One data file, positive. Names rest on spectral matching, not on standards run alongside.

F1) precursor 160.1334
100.0751 999 C5H10NO+ (loss of C3H8O)
160.1323 298 C8H18NO2+ (precursor)
101.0606 204 C5H9O2+ (loss of C3H9N)
89.0389 171
116.0495 154
133.0738 132
146.0832 131
106.0644 126
86.0975 115 C5H12N+ (loss of C3H6O2)
144.0477 114
83.0492 95 C5H7O+ (loss of C3H11NO)
107.0476 92
134.0618 90
117.0571 82
84.0815 79 C5H10N+ (loss of C3H8O2)
70.0651 71 C4H8N+ (loss of C4H10O2)
118.0653 70
84.0460 68 C4H6NO+ (loss of C4H12O)
134.0959 66
81.0703 61 C6H9+ (loss of C2H9NO2)
140.0679 61
112.1135 57 C7H14N+ (loss of CH4O2)
142.0618 55
105.0449 54
133.0532 52
97.0646 50 C6H9O+ (loss of C2H9NO)
72.0805 49 C4H10N+ (loss of C4H8O2)
82.0643 46 C5H8N+ (loss of C3H10O2)
Annotation?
The ion is C8H18NO2+. Estimated probability 0.98. Observed at 35 s.

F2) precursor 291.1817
111.0444 999 C6H7O2+ (loss of C9H16N4)
291.1818 579 C15H23N4O2+ (precursor)
177.1384 358 C11H17N2+ (loss of C4H6N2O2)
122.0962 312 C8H12N+ (loss of C7H11N3O2)
164.1185 290 C9H14N3+ (loss of C6H9NO2)
181.1451 271 C9H17N4+ (loss of C6H6O2)
147.0910 193 C9H11N2+ (loss of C6H12N2O2)
83.0498 191 C5H7O+
70.0658 178 C4H8N+
112.0868 173 C5H10N3+ (loss of C10H13NO2)
274.1565 115 C15H20N3O2+ (loss of NH3)
84.0809 105 C5H10N+
232.1348 104 C14H18NO2+ (loss of CH5N3)
112.0472 80
163.1249 76 C10H15N2+ (loss of C5H8N2O2)
148.0631 66
256.1447 61 C15H18N3O+ (loss of H2O + NH3)
135.0921 58 C8H11N2+ (loss of C7H12N2O2)
247.1796 45
178.1415 44
175.0858 43 C10H11N2O+ (loss of C5H12N2O)
175.1210 40 C6H15N4O2+ (loss of C9H8)
What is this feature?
C15H23N4O2+ fits the precursor and fragments; [M+H]+ of C15H22N4O2. Structure not assigned. Observed at 36 s.

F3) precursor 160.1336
100.0755 999 C5H10NO+ (loss of C3H8O)
116.0494 162
160.1325 154 C8H18NO2+ (precursor)
83.0485 124 C5H7O+ (loss of C3H11NO)
89.0390 103
101.0584 94 C5H9O2+ (loss of C3H9N)
131.0614 93
144.0451 90
70.0642 81 C4H8N+ (loss of C4H10O2)
142.1224 80 C8H16NO+ (loss of H2O)
97.0654 79 C6H9O+ (loss of C2H9NO)
147.0902 75
108.0815 70 C7H10N+ (loss of CH8O2)
146.0867 61
130.0652 60
84.0442 59 C4H6NO+ (loss of C4H12O)
105.0446 55
133.0783 52
101.0799 51
149.1054 51
86.0971 49 C5H12N+ (loss of C3H6O2)
98.0607 49 C5H8NO+ (loss of C3H10O)
140.0683 49
84.0831 49
134.0587 47
135.0905 47
91.0536 44
158.0939 42
What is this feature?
The ion is C8H18NO2+. Estimated probability 0.98. Observed at 37 s.

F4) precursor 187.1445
86.0966 999 C5H12N+ (loss of C4H7NO2)
128.1075 546 C7H14NO+ (loss of C2H5NO)
145.1338 294 C7H17N2O+ (loss of C2H2O)
98.0606 124 C5H8NO+ (loss of C4H11NO)
126.0914 124 C7H12NO+ (loss of C2H7NO)
84.0807 102 C5H10N+ (loss of C4H9NO2)
171.0688 97
69.0703 85 C5H9+ (loss of C4H10N2O2)
144.1010 76 C7H14NO2+ (loss of C2H5N)
168.1384 67
114.0915 62 C6H12NO+ (loss of C3H7NO)
158.0956 61
140.1430 46
87.1020 41
What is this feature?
Ion C9H19N2O2+, likely [M+H]+ of C9H18N2O2; structure open. Class: Carboxylic acids and derivatives. Estimated probability 0.93. Observed at 37 s.
Chance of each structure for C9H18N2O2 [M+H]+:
  0.30 N-(5-acetamidopentyl)acetamide, CC(=O)NCCCCCNC(C)=O
  0.70 other

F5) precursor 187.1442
86.0964 999 C5H12N+ (loss of C4H7NO2)
128.1064 504 C7H14NO+ (loss of C2H5NO)
145.1334 346 C7H17N2O+ (loss of C2H2O)
84.0817 123
126.0912 96
98.0603 62
69.0707 62
171.0671 61
114.0934 51
87.1000 45
168.1369 41
What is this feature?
Formula C9H18N2O2, ion [M+H]+. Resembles N-(5-acetamidopentyl)acetamide (CC(=O)NCCCCCNC(C)=O) but not peak for peak; possibly an isomer. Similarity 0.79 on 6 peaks. Observed at 38 s.

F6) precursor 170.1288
138.1032 999 C7H12N3+ (loss of CH4O)
170.1275 205 C8H16N3O+ (precursor)
70.0664 201 C4H8N+ (loss of C4H8N2O)
152.1183 176 C8H14N3+ (loss of H2O)
95.0601 162 C5H7N2+ (loss of C3H9NO)
122.0849 85
121.0751 84 C7H9N2+ (loss of CH7NO)
84.0809 77 C5H10N+ (loss of C3H6N2O)
96.0808 60 C6H10N+ (loss of C2H6N2O)
105.0458 58
79.0535 57 C6H7+ (loss of C2H9N3O)
110.0592 51 C6H8NO+ (loss of C2H8N2)
135.0925 48 C8H11N2+ (loss of H2O + NH3)
111.0820 47 C7H11O+ (loss of CH5N3)
Annotation?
Ion C8H16N3O+, likely [M+H]+ of C8H15N3O; structure open. Estimated probability 0.93. Observed at 40 s.

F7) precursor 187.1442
86.0965 999 C5H12N+ (loss of C4H7NO2)
128.1070 452 C7H14NO+ (loss of C2H5NO)
145.1339 287 C7H17N2O+ (loss of C2H2O)
118.0648 234
143.0725 185
146.0602 107
115.0539 93
126.0914 82
144.0795 78
69.0705 72 C5H9+ (loss of C4H10N2O2)
142.0650 68
98.0593 63
91.0541 60
117.0590 53
87.0997 43
140.1428 43
114.0915 41 C6H12NO+ (loss of C3H7NO)
Best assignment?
[M+H]+ of C9H18N2O2. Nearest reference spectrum N-(5-acetamidopentyl)acetamide, CC(=O)NCCCCCNC(C)=O; the fit is partial, so an isomer is as likely. Belongs to Organic acids and derivatives > Carboxylic acids and derivatives. Observed at 43 s.

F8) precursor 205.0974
146.0597 999 C9H8NO+ (loss of C2H5NO)
118.0651 947 C8H8N+ (loss of C3H5NO2)
144.0806 477 C10H10N+ (loss of CH3NO2)
143.0728 414
132.0801 280 C9H10N+ (loss of C2H3NO2)
84.0811 276
142.0652 275 C10H8N+ (loss of CH5NO2)
162.0546 259
170.0603 224 C11H8NO+ (loss of H2O + NH3)
130.0650 217 C9H8N+ (loss of C2H5NO2)
159.0917 210 C10H11N2+ (loss of CH2O2)
115.0548 167 C9H7+ (loss of C2H6N2O2)
144.0453 155
188.0712 154 C11H10NO2+ (loss of NH3)
117.0591 150
91.0539 93 C7H7+ (loss of C4H6N2O2)
161.1077 92
168.1377 74
133.0776 63
145.0786 61
147.0633 60
205.0967 58 C11H13N2O2+ (precursor)
119.0676 58
160.0773 53
149.1058 50
128.0510 49
155.0588 43
Identity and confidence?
Tentative: Tryptophan (C11H12N2O2, [M+H]+), C(=O)(O)C(N)Cc1c[nH]c2ccccc12, or a close isomer. (Organoheterocyclic compounds > Indoles and derivatives). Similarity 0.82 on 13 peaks. Observed at 43 s.

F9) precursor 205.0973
146.0600 999 C9H8NO+ (loss of C2H5NO)
118.0650 939 C8H8N+ (piece *c1c[nH]c2ccccc12)
143.0722 474
144.0805 468 C10H10N+ (loss of CH3NO2)
132.0807 296 C9H10N+ (piece *Cc1c[nH]c2ccccc12)
142.0650 235 C10H8N+ (loss of CH5NO2)
162.0553 216
170.0601 210 C11H8NO+ (loss of H2O + NH3)
159.0925 202 C10H11N2+ tryptophan immonium
130.0651 199 C9H8N+ indolylmethyl (quinolinium)
115.0538 180 C9H7+ (loss of C2H6N2O2)
188.0706 155 C11H10NO2+ (loss of NH3)
84.0809 150
144.0440 112
117.0590 112
91.0538 75 C7H7+ (loss of C4H6N2O2)
147.0642 64
119.0675 48
148.0404 47
160.0742 46
155.0593 44
131.0696 41
Annotation?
Putatively Tryptophan (C11H12N2O2, [M+H]+): NC(Cc1c[nH]c2ccccc12)C(=O)O. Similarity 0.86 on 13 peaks. Observed at 45 s.

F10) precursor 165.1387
165.1387 999 C10H17N2+ (precursor)
150.1151 172
123.0911 134 C7H11N2+ (loss of C3H6)
124.0989 123
137.1064 117 C8H13N2+ (loss of C2H4)
135.0911 115 C8H11N2+ (loss of C2H6)
149.1077 105 C9H13N2+ (loss of CH4)
122.0848 60
163.1236 58
109.0767 43 C6H9N2+ (loss of C4H8)
148.1122 40 C10H14N+ (loss of NH3)
147.0919 39
136.0993 35
105.0418 34
120.0805 32 C8H10N+ (loss of C2H7N)
133.0839 27
136.0754 25
163.0868 21
107.0578 20
121.0725 20
138.0979 20
103.0547 19
105.0721 19
121.0288 18
117.0570 17
95.0478 17
82.0648 16 C5H8N+ (loss of C5H9N)
134.0986 14 C9H12N+ (loss of CH5N)
Identity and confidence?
The ion is C10H17N2+. Estimated probability 0.95. Observed at 45 s.

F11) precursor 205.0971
118.0649 999 C8H8N+ (piece *c1c[nH]c2ccccc12)
146.0599 974 C9H8NO+ (loss of C2H5NO)
143.0728 456
144.0802 420 C10H10N+ (loss of CH3NO2)
132.0801 343 C9H10N+ (piece *Cc1c[nH]c2ccccc12)
142.0650 200 C10H8N+ (loss of CH5NO2)
115.0540 199 C9H7+ (loss of C2H6N2O2)
159.0920 164 C10H11N2+ tryptophan immonium
130.0655 159 C9H8N+ indolylmethyl (quinolinium)
188.0711 154 C11H10NO2+ (loss of NH3)
170.0601 148 C11H8NO+ (loss of H2O + NH3)
117.0576 139
91.0547 91 C7H7+ (loss of C4H6N2O2)
119.0674 70
162.0554 67
144.0453 67
147.0638 64
160.0760 53
155.0593 44
Annotation?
C11H12N2O2, seen as [M+H]+. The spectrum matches Tryptophan, NC(Cc1c[nH]c2ccccc12)C(=O)O (MSI level 2). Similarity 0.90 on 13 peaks. Observed at 48 s.

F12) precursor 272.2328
114.0914 999 C6H12NO+ (loss of C8H18N2O)
128.1068 956 C7H14NO+ (loss of C7H16N2O)
272.2335 305 C14H30N3O2+ (precursor)
142.1219 264 C8H16NO+ (loss of C6H14N2O)
100.0759 249 C5H10NO+ (loss of C9H20N2O)
211.1427 145
115.0919 94
208.0983 89
161.1067 87
84.0816 87 C5H10N+ (loss of C9H20N2O2)
270.1676 84
129.1052 80
121.0645 77 C8H9O+ (loss of C6H21N3O)
183.1483 76 C10H19N2O+ (loss of C4H11NO)
86.0961 68 C5H12N+ (loss of C9H18N2O2)
103.0386 65
135.0913 63 C8H11N2+ (loss of C6H19NO2)
98.0583 61 C5H8NO+ (loss of C9H22N2O)
192.0639 61
154.0861 60
163.0821 59
191.1534 59 C12H19N2+ (loss of C2H11NO2)
176.1076 59
120.0710 58
116.0718 58 C5H10NO2+ (loss of C9H20N2)
162.1093 57
145.0719 54
179.1158 54
What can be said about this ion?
The ion is C14H30N3O2+. Estimated probability 0.98. Observed at 58 s.

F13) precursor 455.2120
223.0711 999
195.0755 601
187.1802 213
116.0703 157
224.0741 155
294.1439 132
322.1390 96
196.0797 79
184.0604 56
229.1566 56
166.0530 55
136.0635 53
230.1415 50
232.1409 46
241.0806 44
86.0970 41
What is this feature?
No annotation. Observed at 62 s.

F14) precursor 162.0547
144.0445 999 C9H6NO+ (loss of H2O)
116.0491 714 C8H6N+ (loss of CH2O2)
162.0540 577 C9H8NO2+ (precursor)
89.0385 362 C7H5+ (loss of C2H3NO2)
134.0594 238 C8H8NO+ (loss of CO)
144.0795 106
107.0498 73 C7H7O+ (loss of C2HNO)
145.0464 65
117.0525 50
77.0389 48 C6H5+ (loss of C3H3NO2)
105.0415 44
Which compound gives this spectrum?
The ion is C9H8NO2+. Class: Quinolines and derivatives. Possibly formed in the source. Estimated probability 1.00. Observed at 64 s.

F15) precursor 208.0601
162.0546 999 C9H8NO2+ (loss of CH2O2)
144.0442 272 C9H6NO+ (loss of CH2O2 + H2O)
134.0594 194 C8H8NO+ (loss of C2H2O3)
116.0492 134 C8H6N+ (loss of C2H4O4)
148.0390 91 C8H6NO2+ (loss of C2H4O2)
149.1067 85
163.0581 64
Which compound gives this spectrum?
Ion C10H10NO4+, likely [M+H]+ of C10H9NO4; structure open. Class: Indoles and derivatives. Estimated probability 1.00. Observed at 66 s.
Chance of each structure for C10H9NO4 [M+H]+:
  0.14 2-(7-hydroxy-2-oxo-1,3-dihydroindol-3-yl)acetic acid, O=C(O)CC1C(=O)Nc2c(O)cccc21
  0.05 2-(6-hydroxy-2-oxo-1,3-dihydroindol-3-yl)acetic acid, O=C(O)CC1C(=O)Nc2cc(O)ccc21
  0.03 2-(5-hydroxy-2-oxo-1,3-dihydroindol-3-yl)acetic acid, O=C(O)CC1C(=O)Nc2ccc(O)cc21 (in silico)
  0.78 other

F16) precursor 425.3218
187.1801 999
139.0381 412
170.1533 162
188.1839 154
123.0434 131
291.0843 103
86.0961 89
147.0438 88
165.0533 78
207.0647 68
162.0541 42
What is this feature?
No annotation. Observed at 66 s.

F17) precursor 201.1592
86.0958 999 C5H12N+ (loss of C5H9NO2)
145.1332 480 C7H17N2O+ (loss of C3H4O)
128.1071 461 C7H14NO+ (loss of C3H7NO)
142.1218 151 C8H16NO+ (loss of C2H5NO)
79.0547 91
185.0846 90
93.0703 82
153.1366 68
109.0648 65
91.0538 64
159.1478 62 C8H19N2O+ (loss of C2H2O)
84.0812 61 C5H10N+ (loss of C5H11NO2)
168.1119 61
69.0712 58 C5H9+ (loss of C5H12N2O2)
156.0747 54
81.0718 51
107.0489 47
121.0628 43
141.0892 42
138.0830 41
Best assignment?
Level 3: C10H20N2O2 | [M+H]+ | CCC(=O)NCCCCCNC(C)=O or isomer. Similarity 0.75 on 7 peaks. Observed at 72 s.

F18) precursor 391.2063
230.1378 999 C11H20NO4+ (loss of C6H11NO4)
355.1861 305 C17H27N2O6+ (loss of 2 H2O)
307.1656 283 C16H23N2O4+ (loss of CH8O4)
309.1785 215
216.1228 196 C10H18NO4+ (loss of C7H13NO4)
231.1406 156
164.1065 132 C10H14NO+
162.0550 124 C9H8NO2+
150.0907 121 C9H12NO+
212.1275 120 C11H18NO3+ (loss of C6H13NO5)
248.1496 117 C11H22NO5+ (loss of C6H9NO3)
116.0684 96
144.0802 87 C10H10N+
86.0953 82 C5H12N+
357.2007 81
373.1949 62 C17H29N2O7+ (loss of H2O)
242.1012 62 C11H16NO5+ (loss of C6H15NO3)
213.1325 61
84.0806 61 C5H10N+
128.1064 59 C7H14NO+
198.1076 55
166.0854 52 C9H12NO2+
194.1159 52
356.1926 52
389.2197 47
229.1537 46 C11H21N2O3+ (loss of C6H10O5)
210.1128 45 C11H16NO3+ (loss of C6H15NO5)
154.1232 45 C9H16NO+
Best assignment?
Ion C17H31N2O8+, likely [M+H]+ of C17H30N2O8; structure open. Class: Carboxylic acids and derivatives. Estimated probability 0.95. Observed at 73 s.
Chance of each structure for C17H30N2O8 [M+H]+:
  0.12 CC(C)CC(NCC(=O)C(O)C(O)C(O)CO)C(=O)N1CCCC1C(=O)O (in silico)
  0.04 CCC(C)C(NCC(=O)C(O)C(O)C(O)CO)C(=O)N1CCCC1C(=O)O (in silico)
  0.84 other

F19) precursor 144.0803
144.0803 999 C10H10N+ (precursor)
115.0536 685 C9H7+ (loss of CH3N)
117.0657 440
91.0539 283 C7H7+ (loss of C3H3N)
128.0496 179 C9H6N+ (loss of CH4)
142.0648 139
116.0519 138
127.0556 116 C10H7+ (loss of NH3)
89.0374 94 C7H5+ (loss of C3H5N)
103.0522 91
118.0637 89 C8H8N+ (loss of C2H2)
129.0537 64
105.0427 62
126.0468 38
What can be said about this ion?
The ion is C10H10N+. Estimated probability 1.00. Observed at 74 s.

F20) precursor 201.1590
86.0962 999 C5H12N+ (loss of C5H9NO2)
128.1064 433 C7H14NO+ (loss of C3H7NO)
145.1334 418 C7H17N2O+ (loss of C3H4O)
142.1214 194 C8H16NO+ (loss of C2H5NO)
159.1487 114 C8H19N2O+ (loss of C2H2O)
69.0716 62 C5H9+ (loss of C5H12N2O2)
114.0923 50 C6H12NO+ (loss of C4H9NO)
Annotation?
Level 3: C10H20N2O2 | [M+H]+ | CCC(=O)NCCCCCNC(C)=O or isomer. Observed at 79 s.

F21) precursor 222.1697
163.1222 999 C10H15N2+ (loss of CH5N3)
121.0755 147 C7H9N2+ (loss of C4H11N3)
122.0832 122
164.1257 100
139.0843 90
91.0538 62 C7H7+ (loss of C4H13N5)
222.1688 47
86.0961 46 C5H12N+ (loss of C6H8N4)
What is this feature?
Ion C11H20N5+, likely [M+H]+ of C11H19N5; structure open. Class: Diazines. Estimated probability 0.97. Observed at 98 s.

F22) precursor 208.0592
162.0539 999 C9H8NO2+ (loss of CH2O2)
144.0437 264 C9H6NO+ (loss of CH2O2 + H2O)
134.0591 171 C8H8NO+ (loss of C2H2O3)
116.0484 134 C8H6N+ (loss of C2H4O4)
148.0382 87 C8H6NO2+ (loss of C2H4O2)
163.0570 68
What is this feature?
Ion C10H10NO4+, likely [M+H]+ of C10H9NO4; structure open. Class: Indoles and derivatives. Estimated probability 1.00. Observed at 98 s.
Chance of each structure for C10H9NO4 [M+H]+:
  0.14 2-(7-hydroxy-2-oxo-1,3-dihydroindol-3-yl)acetic acid, O=C(O)CC1C(=O)Nc2c(O)cccc21
  0.05 2-(6-hydroxy-2-oxo-1,3-dihydroindol-3-yl)acetic acid, O=C(O)CC1C(=O)Nc2cc(O)ccc21
  0.03 2-(5-hydroxy-2-oxo-1,3-dihydroindol-3-yl)acetic acid, O=C(O)CC1C(=O)Nc2ccc(O)cc21 (in silico)
  0.78 other

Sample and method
Species: Homo sapiens
Acquired on: impact
Study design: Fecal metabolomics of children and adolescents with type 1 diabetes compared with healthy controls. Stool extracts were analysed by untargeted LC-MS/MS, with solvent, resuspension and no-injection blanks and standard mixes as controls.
Sample: extract: methanol-water (1:1); material: feces; method: C18 reverse phase, positive ESI, Bruker Maxis Impact; clinical group: healthy
Data set: SEED Grants - - Fecal
MassIVE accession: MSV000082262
